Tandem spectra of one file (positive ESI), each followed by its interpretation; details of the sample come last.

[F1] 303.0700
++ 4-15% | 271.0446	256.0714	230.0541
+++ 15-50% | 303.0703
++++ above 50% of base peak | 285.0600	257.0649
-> Best formula C12H14O9 as [M+H]+; not identified further. Observed at 3.5 min.
Peaks:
  303.0703 precursor
  285.0600 C12H13O8+ (loss of H2O)
  271.0446 C11H11O8+ (loss of CH4O)
  257.0649 C11H13O7+ (loss of CH2O2)

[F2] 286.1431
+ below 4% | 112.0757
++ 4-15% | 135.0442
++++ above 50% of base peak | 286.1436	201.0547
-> Composition C17H20NO3+; not identified further. Likely class: Benzodioxoles. Confidence 1.00. Observed at 3.8 min.
Peaks:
  286.1436 precursor
  201.0547 C12H9O3+ (loss of C5H11N)
  135.0442 C8H7O2+ (loss of C9H13NO)
  112.0757 C6H10NO+ (loss of C11H10O2)

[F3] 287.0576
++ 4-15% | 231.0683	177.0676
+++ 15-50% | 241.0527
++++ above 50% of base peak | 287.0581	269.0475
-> Composition C15H12ClN2O2+; not identified further. Confidence 0.99. Observed at 3.3 min.
Peaks:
  287.0581 precursor
  269.0475 C15H10ClN2O+ (loss of H2O)
  241.0527 C14H10ClN2+ (loss of CH2O2)
  231.0683 C13H12ClN2+ (loss of C2O2)

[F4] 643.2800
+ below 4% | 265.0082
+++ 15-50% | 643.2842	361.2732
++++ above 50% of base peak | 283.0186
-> Lipid LPI 20:4 (C29H49O12P, [M+Na]+); chains and positions are not fixed. Confidence 0.91. Observed at 5.3 min.
Peaks:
  643.2842 precursor
  361.2732 C23H37O3+
  283.0186 C6H13NaO9P+

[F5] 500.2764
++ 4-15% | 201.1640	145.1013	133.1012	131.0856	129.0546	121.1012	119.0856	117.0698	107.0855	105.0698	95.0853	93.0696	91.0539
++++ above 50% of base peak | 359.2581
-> Lipid: LPE 20:5 (C25H42NO7P, [M+H]+). Double-bond position and branching are not determined. Observed at 5.9 min.
Peaks:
  359.2581 C23H35O3+ (loss of C2H8NO4P)
  201.1640 C15H21+
  145.1013 C11H13+
  133.1012 C10H13+
  131.0856 C10H11+
  129.0546 C6H9O3+
  121.1012 C9H13+
  119.0856 C9H11+
  117.0698 C9H9+
  107.0855 C8H11+
  105.0698 C8H9+
  95.0853 C7H11+
  93.0696 C7H9+
  91.0539 C7H7+

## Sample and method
Sample origin: Homo sapiens
Mass spectrometer: LTQ Velos ETD
Run details: clinical group: undiagnosed disease network participant (proband or relative); method: LC-MS/MS lipidomics positive mode; material: blood plasma
Study: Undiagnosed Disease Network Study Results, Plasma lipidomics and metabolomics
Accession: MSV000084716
